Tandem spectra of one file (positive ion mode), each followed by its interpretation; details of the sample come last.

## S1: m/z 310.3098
picco 41.0390 int. 3933 (C3H5+)
picco 55.0547 int. 4888 (C4H7+)
picco 57.0704 int. 4956 (C4H9+)
picco 69.0698 int. 4749 (C5H9+)
picco 71.0860 int. 4285 (C5H11+)
picco 81.0696 int. 4009 (C6H9+)
picco 83.0851 int. 10000 (C6H11+)
picco 84.0781 int. 2976
picco 85.1003 int. 2708 (C6H13+)
picco 93.0699 int. 5063 (C7H9+)
picco 97.0653 int. 494 (C6H9O+)
picco 97.1011 int. 7275 (C7H13+)
picco 100.0772 int. 4583
picco 109.0996 int. 3298
picco 111.0815 int. 1404
picco 125.1304 int. 2109
picco 135.1118 int. 807
picco 136.0898 int. 3000
picco 137.1332 int. 547
picco 149.1323 int. 4397 (C11H17+ (C9H23NO lost))
picco 156.1400 int. 1127
picco 163.0997 int. 729
picco 163.1524 int. 1044
picco 164.1050 int. 528
picco 191.1806 int. 5479
picco 233.2228 int. 1166
picco 252.1250 int. 934
picco 275.2730 int. 3335 (C20H35+ (H2O + NH3 lost))
Interpretation: Composition C20H40NO+; not identified further. Estimated probability 0.98. Observed at 6.1 min.

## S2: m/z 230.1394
picco 42.0343 int. 283 (C2H4N+ (C10H12N4 lost))
picco 43.0547 int. 584 (C3H7+ (C9H9N5 lost))
picco 44.0502 int. 211 (C2H6N+ (C10H10N4 lost))
picco 62.0595 int. 102
picco 66.0336 int. 338 (C4H4N+ (C8H12N4 lost))
picco 82.0643 int. 519 (C5H8N+ (C7H8N4 lost))
picco 97.0721 int. 118
picco 107.0596 int. 634 (C6H7N2+ (C6H9N3 lost))
picco 121.0898 int. 315
picco 124.0867 int. 2213 (C6H10N3+ (C6H6N2 lost))
picco 148.0872 int. 1086 (C8H10N3+ (C4H6N2 lost))
picco 149.0807 int. 240
picco 172.0880 int. 256
picco 189.1075 int. 131
picco 190.1076 int. 140 (C9H12N5+ (C3H4 lost))
picco 230.1390 int. 10000 (C12H16N5+ (precursor))
Interpretation: Composition C12H16N5+; not identified further. Likely class: Diazines. Estimated probability 0.94. Observed at 6.0 min.

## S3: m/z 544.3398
picco 71.0661 int. 526
picco 85.0654 int. 920 (C5H9O+)
picco 86.0955 int. 732 (C5H12N+)
picco 87.0634 int. 372
picco 89.0587 int. 496
picco 104.1074 int. 9072 (C5H14NO+)
picco 119.0884 int. 800
picco 184.0732 int. 7720 (C5H15NO4P+)
picco 279.2296 int. 485 (C18H31O2+)
picco 419.1970 int. 710
picco 464.2673 int. 576
picco 485.2574 int. 511
picco 526.3287 int. 1528 (C28H49NO6P+ (H2O lost))
picco 544.3385 int. 10000 (C28H51NO7P+ (precursor))
Interpretation: Level 3: LPC 20:4 | C28H50NO7P | [M+H]+. Observed at 6.1 min.

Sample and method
Species: Homo sapiens
Acquired on: 6545 Q-TOF LC/MS
Study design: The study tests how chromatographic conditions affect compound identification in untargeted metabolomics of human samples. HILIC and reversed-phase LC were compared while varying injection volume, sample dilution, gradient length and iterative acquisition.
Dose: 2 uL injection
Dataset: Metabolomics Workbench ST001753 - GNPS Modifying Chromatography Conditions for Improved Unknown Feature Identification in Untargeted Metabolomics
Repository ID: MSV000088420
